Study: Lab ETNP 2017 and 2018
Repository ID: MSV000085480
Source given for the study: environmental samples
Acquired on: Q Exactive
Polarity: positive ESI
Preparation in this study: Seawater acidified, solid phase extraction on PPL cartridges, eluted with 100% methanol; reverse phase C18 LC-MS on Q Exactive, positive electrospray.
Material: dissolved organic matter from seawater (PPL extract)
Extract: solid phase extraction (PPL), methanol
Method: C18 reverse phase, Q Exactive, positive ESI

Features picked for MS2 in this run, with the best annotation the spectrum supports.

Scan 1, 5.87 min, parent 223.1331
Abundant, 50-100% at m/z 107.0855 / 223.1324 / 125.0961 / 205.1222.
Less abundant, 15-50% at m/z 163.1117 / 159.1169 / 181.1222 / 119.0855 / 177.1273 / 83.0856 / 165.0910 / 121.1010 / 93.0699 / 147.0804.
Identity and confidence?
The ion is C13H19O3+.
Peak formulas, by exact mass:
m/z 223.1324 C13H19O3+ (precursor)
m/z 205.1222 C13H17O2+ (loss of H2O)
m/z 181.1222 C11H17O2+ (loss of C2H2O)
m/z 177.1273 C12H17O+ (loss of CH2O2)
m/z 165.0910 C10H13O2+ (loss of C3H6O)
m/z 163.1117 C11H15O+ (loss of C2H4O2)
m/z 147.0804 C10H11O+ (loss of C3H8O2)
m/z 125.0961 C8H13O+ (loss of C5H6O2)
m/z 119.0855 C9H11+
m/z 107.0855 C8H11+
m/z 93.0699 C7H9+
m/z 83.0856 C6H11+

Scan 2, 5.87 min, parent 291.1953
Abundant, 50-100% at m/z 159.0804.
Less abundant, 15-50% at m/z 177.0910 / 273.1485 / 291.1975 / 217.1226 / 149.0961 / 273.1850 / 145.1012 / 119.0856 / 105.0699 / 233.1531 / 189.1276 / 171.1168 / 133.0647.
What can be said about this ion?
The ion is C18H27O3+.
Peak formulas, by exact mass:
m/z 291.1975 C18H27O3+ (precursor)
m/z 273.1850 C18H25O2+ (loss of H2O)
m/z 233.1531 C15H21O2+ (loss of C3H6O)
m/z 217.1226 C14H17O2+ (loss of C4H10O)
m/z 189.1276 C13H17O+
m/z 177.0910 C11H13O2+
m/z 171.1168 C13H15+
m/z 159.0804 C11H11O+
m/z 149.0961 C10H13O+
m/z 133.0647 C9H9O+
m/z 119.0856 C9H11+
m/z 105.0699 C8H9+

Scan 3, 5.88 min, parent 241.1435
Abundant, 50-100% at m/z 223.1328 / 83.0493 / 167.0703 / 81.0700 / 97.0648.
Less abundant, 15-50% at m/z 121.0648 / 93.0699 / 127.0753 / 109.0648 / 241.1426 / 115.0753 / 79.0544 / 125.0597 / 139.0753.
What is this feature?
C13H21O4+; most likely C13H20O4 as [M+H]+. No structure assigned.
Peak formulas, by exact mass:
m/z 241.1426 C13H21O4+ (precursor)
m/z 223.1328 C13H19O3+ (loss of H2O)
m/z 167.0703 C9H11O3+ (loss of C4H10O)
m/z 139.0753 C8H11O2+
m/z 127.0753 C7H11O2+
m/z 125.0597 C7H9O2+
m/z 121.0648 C8H9O+
m/z 115.0753 C6H11O2+
m/z 109.0648 C7H9O+
m/z 97.0648 C6H9O+
m/z 93.0699 C7H9+
m/z 83.0493 C5H7O+
m/z 81.0700 C6H9+
m/z 79.0544 C6H7+
